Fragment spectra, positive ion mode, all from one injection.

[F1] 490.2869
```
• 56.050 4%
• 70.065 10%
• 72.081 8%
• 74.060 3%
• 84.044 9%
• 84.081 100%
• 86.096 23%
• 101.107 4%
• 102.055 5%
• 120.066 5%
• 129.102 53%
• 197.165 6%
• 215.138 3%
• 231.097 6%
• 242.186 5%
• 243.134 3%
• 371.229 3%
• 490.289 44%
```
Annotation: Ion C21H40N5O8+, likely [M+H]+ of C21H39N5O8; structure open. Observed at 40 s.
Peak formulas, by exact mass: 56.050: C3H6N+; 70.065: C4H8N+; 72.081: C4H10N+; 84.044: C4H6NO+; 84.081: C5H10N+; 86.096: C5H12N+; 101.107: C5H13N2+; 102.055: C4H8NO2+; 120.066: C4H10NO3+; 129.102: C6H13N2O+; 197.165: C11H21N2O+; 231.097: C9H15N2O5+; 242.186: C12H24N3O2+; 490.289: C21H40N5O8+ precursor

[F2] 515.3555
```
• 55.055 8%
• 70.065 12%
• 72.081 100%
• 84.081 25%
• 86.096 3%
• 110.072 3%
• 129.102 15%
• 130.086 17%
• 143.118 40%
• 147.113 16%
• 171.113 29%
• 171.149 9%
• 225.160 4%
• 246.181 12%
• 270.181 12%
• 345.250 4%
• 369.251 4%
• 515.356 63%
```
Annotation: Ion C24H47N6O6+, likely [M+H]+ of C24H46N6O6; structure open. Class: Polypeptides. Observed at 108 s.
Peak formulas, by exact mass: 55.055: C4H7+; 70.065: C4H8N+; 72.081: C4H10N+; 84.081: C5H10N+; 129.102: C6H13N2O+; 130.086: C6H12NO2+; 143.118: C7H15N2O+; 147.113: C6H15N2O2+; 171.113: C8H15N2O2+; 171.149: C9H19N2O+; 246.181: C11H24N3O3+; 270.181: C13H24N3O3+; 345.250: C16H33N4O4+; 515.356: C24H47N6O6+ precursor
Ranked candidates for C24H46N6O6 [M+H]+: CC(N)C(=O)NC(C(=O)NC(C(=O)NC(C(=O)NC(CCCCN)C(=O)O)C(C)C)C(C)C)C(C)C (in silico) (0.18); none of these (0.82)

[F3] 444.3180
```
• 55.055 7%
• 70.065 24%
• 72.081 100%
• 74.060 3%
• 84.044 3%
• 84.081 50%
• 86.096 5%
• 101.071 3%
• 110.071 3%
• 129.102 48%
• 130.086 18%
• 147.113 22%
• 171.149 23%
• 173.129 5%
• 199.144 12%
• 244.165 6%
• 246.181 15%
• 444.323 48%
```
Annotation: Ion C21H42N5O5+, likely [M+H]+ of C21H41N5O5; structure open. Class: Polypeptides. Observed at 48 s.
Peak formulas, by exact mass: 55.055: C4H7+; 70.065: C4H8N+; 72.081: C4H10N+; 84.081: C5H10N+; 86.096: C5H12N+; 129.102: C6H13N2O+; 130.086: C6H12NO2+; 147.113: C6H15N2O2+; 171.149: C9H19N2O+; 173.129: C8H17N2O2+; 199.144: C10H19N2O2+; 244.165: C11H22N3O3+; 246.181: C11H24N3O3+; 444.323: C21H42N5O5+ precursor
Ranked candidates for C21H41N5O5 [M+H]+: CC(C)C(N)C(=O)NC(C(=O)NC(C(=O)NC(CCCCN)C(=O)O)C(C)C)C(C)C (in silico) (0.16); none of these (0.84)

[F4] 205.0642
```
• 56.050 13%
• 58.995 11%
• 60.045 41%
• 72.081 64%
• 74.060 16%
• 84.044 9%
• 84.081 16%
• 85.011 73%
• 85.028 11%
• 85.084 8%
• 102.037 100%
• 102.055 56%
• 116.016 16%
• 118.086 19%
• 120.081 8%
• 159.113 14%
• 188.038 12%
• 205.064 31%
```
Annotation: The ion is C7H13N2O3S+. Class: Carboxylic acids and derivatives. Observed at 28 s.
Peak formulas, by exact mass: 56.050: C3H6N+; 58.995: C2H3S+; 60.045: C2H6NO+; 72.081: C4H10N+; 74.060: C3H8NO+; 84.044: C4H6NO+; 84.081: C5H10N+; 85.011: C4H5S+; 85.028: C4H5O2+; 102.037: C4H8NS+; 102.055: C4H8NO2+; 116.016: C4H6NOS+ (C3H7NO2 lost); 118.086: C5H12NO2+ (C2HNOS lost); 188.038: C7H10NO3S+ (NH3 lost); 205.064: C7H13N2O3S+ precursor
Ranked candidates for C7H12N2O3S [M+H]+: 2-[(2-methyl-1,3-thiazolidine-4-carbonyl)amino]acetic acid, CC1NC(C(=O)NCC(=O)O)CS1 (0.08); C=CSCC(N)C(=O)NCC(=O)O (in silico) (0.04); none of these (0.88)

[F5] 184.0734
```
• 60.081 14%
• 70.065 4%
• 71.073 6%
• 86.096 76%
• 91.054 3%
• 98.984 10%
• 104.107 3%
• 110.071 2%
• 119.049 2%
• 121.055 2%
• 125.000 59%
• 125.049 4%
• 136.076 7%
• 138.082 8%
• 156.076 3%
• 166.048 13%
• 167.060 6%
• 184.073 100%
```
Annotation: [M+H]+ of C5H14NO4P. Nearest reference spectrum Phosphocholine, C[N+](C)(C)CCOP(=O)([O-])O; the fit is partial, so an isomer is as likely. Compound class: Organic nitrogen compounds > Organonitrogen compounds. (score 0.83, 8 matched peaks). Observed at 28 s.
Peak formulas, by exact mass: 60.081: C3H10N+; 86.096: C5H12N+ (H3PO4 lost); 98.984: H4O4P+ (C5H11N lost); 104.107: C5H14NO+ (HPO3 lost); 125.000: C2H6O4P+ (C3H9N lost); 184.073: C5H15NO4P+ precursor

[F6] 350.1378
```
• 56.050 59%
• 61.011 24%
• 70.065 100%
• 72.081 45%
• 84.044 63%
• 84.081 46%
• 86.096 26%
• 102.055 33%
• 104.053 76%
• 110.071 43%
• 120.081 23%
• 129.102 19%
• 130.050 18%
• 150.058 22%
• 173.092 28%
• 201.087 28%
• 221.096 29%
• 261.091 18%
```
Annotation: Ion C13H24N3O6S+, likely [M+H]+ of C13H23N3O6S; structure open. Observed at 44 s.
Peak formulas, by exact mass: 56.050: C3H6N+; 61.011: C2H5S+; 70.065: C4H8N+; 72.081: C4H10N+; 84.044: C4H6NO+; 84.081: C5H10N+; 86.096: C5H12N+; 102.055: C4H8NO2+; 104.053: C4H10NS+; 110.071: C5H8N3+; 120.081: C8H10N+; 129.102: C6H13N2O+; 130.050: C5H8NO3+; 150.058: C5H12NO2S+; 173.092: C7H13N2O3+; 201.087: C8H13N2O4+; 221.096: C8H17N2O3S+; 261.091: C10H17N2O4S+ (C3H7NO2 lost)

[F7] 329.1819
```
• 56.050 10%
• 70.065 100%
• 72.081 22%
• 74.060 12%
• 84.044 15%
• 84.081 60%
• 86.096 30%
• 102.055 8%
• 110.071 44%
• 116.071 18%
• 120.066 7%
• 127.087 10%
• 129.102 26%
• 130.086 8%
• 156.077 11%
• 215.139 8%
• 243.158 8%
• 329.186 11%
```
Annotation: Ion formula probably C14H25N4O5+. Observed at 47 s.
Peak formulas, by exact mass: 56.050: C3H6N+; 70.065: C4H8N+; 72.081: C4H10N+; 74.060: C3H8NO+; 84.044: C4H6NO+; 84.081: C5H10N+; 86.096: C5H12N+; 102.055: C4H8NO2+; 110.071: C5H8N3+; 116.071: C5H10NO2+; 120.066: C4H10NO3+; 127.087: C6H11N2O+; 129.102: C6H13N2O+; 130.086: C6H12NO2+; 156.077: C6H10N3O2+; 215.139: C10H19N2O3+; 329.186: C14H25N4O5+ precursor

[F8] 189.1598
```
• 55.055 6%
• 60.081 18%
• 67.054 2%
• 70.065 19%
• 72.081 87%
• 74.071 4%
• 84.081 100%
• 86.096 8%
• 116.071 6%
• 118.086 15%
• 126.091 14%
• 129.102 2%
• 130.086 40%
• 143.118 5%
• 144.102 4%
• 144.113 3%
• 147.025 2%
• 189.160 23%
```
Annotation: The ion is C9H21N2O2+. Class: Carboxylic acids and derivatives. Observed at 18 s.
Peak formulas, by exact mass: 55.055: C4H7+; 60.081: C3H10N+; 70.065: C4H8N+; 72.081: C4H10N+; 84.081: C5H10N+; 86.096: C5H12N+; 116.071: C5H10NO2+ (C4H11N lost); 118.086: C5H12NO2+ (C4H9N lost); 126.091: C7H12NO+ (C2H9NO lost); 130.086: C6H12NO2+ (C3H9N lost); 143.118: C7H15N2O+ (C2H6O lost); 189.160: C9H21N2O2+ precursor

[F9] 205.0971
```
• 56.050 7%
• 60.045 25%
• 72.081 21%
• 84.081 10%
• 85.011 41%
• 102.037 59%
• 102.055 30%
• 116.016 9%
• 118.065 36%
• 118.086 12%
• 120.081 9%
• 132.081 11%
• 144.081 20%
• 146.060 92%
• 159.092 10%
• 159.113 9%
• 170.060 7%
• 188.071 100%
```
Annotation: The ion is C11H13N2O2+. May be an in-source fragment. Observed at 40 s.
Peak formulas, by exact mass: 56.050: C3H6N+; 60.045: C2H6NO+; 84.081: C5H10N+; 102.055: C4H8NO2+; 118.065: C8H8N+ (C3H5NO2 lost); 120.081: C8H10N+ (C3H3NO2 lost); 132.081: C9H10N+ (C2H3NO2 lost); 144.081: C10H10N+ (CH3NO2 lost); 146.060: C9H8NO+ (C2H5NO lost); 159.092: C10H11N2+ (CH2O2 lost); 170.060: C11H8NO+ (H2O + NH3 lost); 188.071: C11H10NO2+ (NH3 lost)

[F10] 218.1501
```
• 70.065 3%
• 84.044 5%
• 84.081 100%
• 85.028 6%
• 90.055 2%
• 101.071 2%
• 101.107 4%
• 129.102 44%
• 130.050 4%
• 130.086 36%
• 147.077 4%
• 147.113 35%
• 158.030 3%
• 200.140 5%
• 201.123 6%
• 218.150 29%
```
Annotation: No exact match. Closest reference: C4:0 N-Acyl Lysine, CCCC(=O)NCCCCC(N)C(=O)O ([M+H]+ 217.1547), shifted by +0.9952 (+N -CH). 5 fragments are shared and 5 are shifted. Formula C9H19N3O3, [M+H]+. Treat the relationship as a lead only. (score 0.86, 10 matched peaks). Observed at 17 s.
Peak formulas, by exact mass: 84.081: C5H10N+; 101.071: C4H9N2O+; 101.107: C5H13N2+; 129.102: C6H13N2O+ (C3H7NO2 lost); 130.086: C6H12NO2+ (C3H8N2O lost); 147.113: C6H15N2O2+ (C3H5NO lost); 200.140: C9H18N3O2+ (H2O lost); 201.123: C9H17N2O3+ (NH3 lost); 218.150: C9H20N3O3+ precursor

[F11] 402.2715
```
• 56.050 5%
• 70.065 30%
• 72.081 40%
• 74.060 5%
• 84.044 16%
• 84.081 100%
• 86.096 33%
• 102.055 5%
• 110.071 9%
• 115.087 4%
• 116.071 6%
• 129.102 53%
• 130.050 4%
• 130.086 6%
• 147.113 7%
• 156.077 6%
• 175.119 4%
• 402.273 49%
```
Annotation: Ion C18H36N5O5+, likely [M+H]+ of C18H35N5O5; structure open. Observed at 49 s.
Peak formulas, by exact mass: 56.050: C3H6N+; 70.065: C4H8N+; 72.081: C4H10N+; 74.060: C3H8NO+; 84.044: C4H6NO+; 84.081: C5H10N+; 86.096: C5H12N+; 102.055: C4H8NO2+; 110.071: C5H8N3+; 115.087: C5H11N2O+; 116.071: C5H10NO2+; 129.102: C6H13N2O+; 130.050: C5H8NO3+; 130.086: C6H12NO2+; 147.113: C6H15N2O2+; 156.077: C6H10N3O2+; 175.119: C6H15N4O2+; 402.273: C18H36N5O5+ precursor

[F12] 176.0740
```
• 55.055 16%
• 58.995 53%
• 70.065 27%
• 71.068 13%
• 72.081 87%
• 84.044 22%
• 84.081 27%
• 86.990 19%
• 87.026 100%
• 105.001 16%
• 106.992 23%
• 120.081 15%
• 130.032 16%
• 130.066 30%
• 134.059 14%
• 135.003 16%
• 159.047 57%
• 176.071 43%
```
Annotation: Ion C7H14NO2S+, likely [M+H]+ of C7H13NO2S; structure open. Class: Carboxylic acids and derivatives. Observed at 59 s.
Peak formulas, by exact mass: 55.055: C4H7+; 58.995: C2H3S+; 70.065: C4H8N+; 72.081: C4H10N+; 84.044: C4H6NO+ (C3H8OS lost); 84.081: C5H10N+ (C2H4O2S lost); 86.990: C3H3OS+ (C4H11NO lost); 87.026: C4H7S+ (C3H7NO2 lost); 105.001: C3H5O2S+ (C4H9N lost); 130.032: C5H8NOS+ (C2H6O lost); 159.047: C7H11O2S+ (NH3 lost)
Ranked candidates for C7H13NO2S [M+H]+: 2-propyl-1,3-thiazolidine-4-carboxylic acid, CCCC1NC(C(=O)O)CS1 (0.18); 2-propan-2-yl-1,3-thiazolidine-4-carboxylic acid, CC(C)C1NC(C(=O)O)CS1 (0.07); none of these (0.75)

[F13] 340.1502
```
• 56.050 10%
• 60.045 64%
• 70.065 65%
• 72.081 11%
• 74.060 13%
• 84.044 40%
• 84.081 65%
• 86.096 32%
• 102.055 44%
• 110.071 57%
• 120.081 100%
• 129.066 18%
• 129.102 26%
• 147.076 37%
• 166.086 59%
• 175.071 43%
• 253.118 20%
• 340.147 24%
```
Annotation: Ion C15H22N3O6+, likely [M+H]+ of C15H21N3O6; structure open. Class: Polypeptides. Observed at 81 s.
Peak formulas, by exact mass: 56.050: C3H6N+; 60.045: C2H6NO+; 70.065: C4H8N+; 72.081: C4H10N+; 74.060: C3H8NO+; 84.044: C4H6NO+; 84.081: C5H10N+; 86.096: C5H12N+; 102.055: C4H8NO2+; 110.071: C5H8N3+; 120.081: C8H10N+; 129.066: C5H9N2O2+; 129.102: C6H13N2O+; 147.076: C5H11N2O3+; 166.086: C9H12NO2+; 175.071: C6H11N2O4+; 253.118: C12H17N2O4+ (C3H5NO2 lost); 340.147: C15H22N3O6+ precursor
Ranked candidates for C15H21N3O6 [M+H]+: Ser-Ser-Phe, NC(CO)C(=O)NC(CO)C(=O)NC(Cc1ccccc1)C(=O)O (0.47); none of these (0.53)

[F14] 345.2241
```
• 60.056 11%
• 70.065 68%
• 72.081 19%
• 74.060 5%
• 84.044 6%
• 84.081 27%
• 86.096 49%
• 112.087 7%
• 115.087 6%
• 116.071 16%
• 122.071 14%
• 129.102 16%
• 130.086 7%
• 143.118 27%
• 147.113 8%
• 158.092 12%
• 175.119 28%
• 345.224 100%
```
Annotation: Level 3: related to the [M+H]+ ion of leucylisoleucylarginine, CCC(C)C(NC(=O)C(N)CC(C)C)C(=O)NC(CCCN=C(N)N)C(=O)O, with -C4H8 (-56.0626 Da). 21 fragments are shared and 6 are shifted. Likely C14H28N6O4, observed as [M+H]+. The scaffold is a hypothesis. Observed at 28 s.
Peak formulas, by exact mass: 70.065: C4H8N+; 72.081: C4H10N+; 74.060: C3H8NO+; 84.044: C4H6NO+; 84.081: C5H10N+; 86.096: C5H12N+; 112.087: C5H10N3+; 115.087: C5H11N2O+; 116.071: C5H10NO2+; 129.102: C6H13N2O+; 130.086: C6H12NO2+; 143.118: C7H15N2O+; 147.113: C6H15N2O2+; 158.092: C6H12N3O2+; 175.119: C6H15N4O2+; 345.224: C14H29N6O4+ precursor

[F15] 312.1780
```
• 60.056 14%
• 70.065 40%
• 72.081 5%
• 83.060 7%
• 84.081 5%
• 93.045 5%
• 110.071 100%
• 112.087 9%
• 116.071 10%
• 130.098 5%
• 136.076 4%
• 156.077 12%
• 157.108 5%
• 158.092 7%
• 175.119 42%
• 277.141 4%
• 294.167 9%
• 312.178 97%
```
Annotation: Ion C12H22N7O3+, likely [M+H]+ of C12H21N7O3; structure open. Class: Carboxylic acids and derivatives. Observed at 25 s.
Peak formulas, by exact mass: 70.065: C4H8N+; 72.081: C4H10N+; 83.060: C4H7N2+; 84.081: C5H10N+; 93.045: C5H5N2+; 110.071: C5H8N3+; 112.087: C5H10N3+; 116.071: C5H10NO2+; 130.098: C5H12N3O+; 156.077: C6H10N3O2+; 157.108: C6H13N4O+; 158.092: C6H12N3O2+; 175.119: C6H15N4O2+; 294.167: C12H20N7O2+ (H2O lost); 312.178: C12H22N7O3+ precursor

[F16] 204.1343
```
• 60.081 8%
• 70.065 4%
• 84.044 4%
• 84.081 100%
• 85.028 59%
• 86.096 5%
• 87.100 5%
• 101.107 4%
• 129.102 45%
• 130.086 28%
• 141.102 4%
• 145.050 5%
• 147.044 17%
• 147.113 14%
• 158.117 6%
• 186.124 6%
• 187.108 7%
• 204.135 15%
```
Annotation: The ion is C8H18N3O3+. Class: Carboxylic acids and derivatives. Observed at 30 s.
Peak formulas, by exact mass: 60.081: C3H10N+; 84.081: C5H10N+; 85.028: C4H5O2+; 86.096: C5H12N+; 101.107: C5H13N2+; 129.102: C6H13N2O+ (C2H5NO2 lost); 130.086: C6H12NO2+ (C2H6N2O lost); 141.102: C7H13N2O+ (CH5NO2 lost); 147.113: C6H15N2O2+ (C2H3NO lost); 186.124: C8H16N3O2+ (H2O lost); 187.108: C8H15N2O3+ (NH3 lost); 204.135: C8H18N3O3+ precursor

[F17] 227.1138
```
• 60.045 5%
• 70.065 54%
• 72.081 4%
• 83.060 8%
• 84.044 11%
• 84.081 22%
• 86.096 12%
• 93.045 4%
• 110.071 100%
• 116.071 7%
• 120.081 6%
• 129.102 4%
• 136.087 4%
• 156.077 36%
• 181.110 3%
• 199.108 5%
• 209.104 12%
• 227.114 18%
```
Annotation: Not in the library, but it fragments like histidyl-dl-valine (CC(C)C(NC(=O)C(N)Cc1c[nH]cn1)C(=O)O) offset by -28.0313 = -C2H4. (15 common, 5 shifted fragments) Ion C9H15N4O3+, neutral C9H14N4O3. The formula is firmer than the structure. Observed at 32 s.
Peak formulas, by exact mass: 60.045: C2H6NO+; 70.065: C4H8N+; 72.081: C4H10N+; 83.060: C4H7N2+; 84.044: C4H6NO+; 84.081: C5H10N+; 86.096: C5H12N+; 93.045: C5H5N2+; 110.071: C5H8N3+; 116.071: C5H10NO2+; 129.102: C6H13N2O+ (C3H2N2O2 lost); 136.087: C7H10N3+ (C2H5NO3 lost); 156.077: C6H10N3O2+ (C3H5NO lost); 227.114: C9H15N4O3+ precursor

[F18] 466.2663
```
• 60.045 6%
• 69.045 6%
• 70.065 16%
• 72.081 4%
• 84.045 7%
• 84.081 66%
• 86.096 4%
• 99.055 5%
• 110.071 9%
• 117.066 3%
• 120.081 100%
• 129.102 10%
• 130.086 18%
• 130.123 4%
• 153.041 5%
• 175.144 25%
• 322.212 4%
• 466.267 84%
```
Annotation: Ion C22H36N5O6+, likely [M+H]+ of C22H35N5O6; structure open. Observed at 35 s.
Peak formulas, by exact mass: 60.045: C2H6NO+; 69.045: C3H5N2+; 70.065: C4H8N+; 72.081: C4H10N+; 84.045: C4H6NO+; 84.081: C5H10N+; 99.055: C4H7N2O+; 110.071: C5H8N3+; 120.081: C8H10N+; 129.102: C6H13N2O+; 130.086: C6H12NO2+; 153.041: C5H5N4O2+; 175.144: C8H19N2O2+; 466.267: C22H36N5O6+ precursor
Ranked candidates for C22H35N5O6 [M+H]+: CN(C)CCCCC(NC(=O)C(Cc1ccccc1)NC(=O)C(CO)NC(=O)CN)C(=O)O (in silico) (0.22); none of these (0.78)

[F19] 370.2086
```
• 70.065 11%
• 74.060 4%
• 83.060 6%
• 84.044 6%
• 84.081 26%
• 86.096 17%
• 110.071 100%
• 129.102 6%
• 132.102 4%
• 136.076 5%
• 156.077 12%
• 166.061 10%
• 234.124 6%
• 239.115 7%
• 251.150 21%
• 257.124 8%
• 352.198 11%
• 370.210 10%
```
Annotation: Ion C16H28N5O5+, likely [M+H]+ of C16H27N5O5; structure open. Observed at 33 s.
Peak formulas, by exact mass: 70.065: C4H8N+; 83.060: C4H7N2+; 84.044: C4H6NO+; 84.081: C5H10N+; 86.096: C5H12N+; 110.071: C5H8N3+; 129.102: C6H13N2O+; 132.102: C6H14NO2+; 136.076: C8H10NO+; 156.077: C6H10N3O2+; 166.061: C7H8N3O2+; 234.124: C12H16N3O2+; 239.115: C10H15N4O3+; 251.150: C12H19N4O2+; 257.124: C10H17N4O4+; 352.198: C16H26N5O4+ (H2O lost); 370.210: C16H28N5O5+ precursor

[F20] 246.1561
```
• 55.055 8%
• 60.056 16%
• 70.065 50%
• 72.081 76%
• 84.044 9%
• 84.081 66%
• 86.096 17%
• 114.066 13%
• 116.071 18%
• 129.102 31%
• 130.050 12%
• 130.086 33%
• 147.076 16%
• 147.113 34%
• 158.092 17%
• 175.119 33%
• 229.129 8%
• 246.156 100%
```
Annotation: Ion C9H20N5O3+, likely [M+H]+ of C9H19N5O3; structure open. Class: Carboxylic acids and derivatives. Observed at 20 s.
Peak formulas, by exact mass: 55.055: C4H7+; 70.065: C4H8N+; 72.081: C4H10N+; 84.044: C4H6NO+; 84.081: C5H10N+; 86.096: C5H12N+; 114.066: C4H8N3O+; 116.071: C5H10NO2+; 129.102: C6H13N2O+; 130.050: C5H8NO3+; 130.086: C6H12NO2+; 147.076: C5H11N2O3+ (C4H9N3 lost); 147.113: C6H15N2O2+ (C3H5N3O lost); 158.092: C6H12N3O2+ (C3H8N2O lost); 175.119: C6H15N4O2+ (C3H5NO lost); 229.129: C9H17N4O3+ (NH3 lost); 246.156: C9H20N5O3+ precursor
Ranked candidates for C9H19N5O3 [M+H]+: alanylarginine, CC(N)C(=O)NC(CCCN=C(N)N)C(=O)O (0.22); Arginylalanine, CC(NC(=O)C(N)CCCNC(=N)N)C(=O)O (0.13); none of these (0.65)

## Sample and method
Organism or sample type: Mus musculus
Acquired on: Q Exactive
Sample: setting: jejunum; health: healthy; distance from anus: 35 cm; time: 89 days post infection; treatment: uninfected control; method: C8 reverse phase, positive mode, Q Exactive ddMS2; material: small intestine tissue
Study: Mice GIMap Small-Intestine Positive
MassIVE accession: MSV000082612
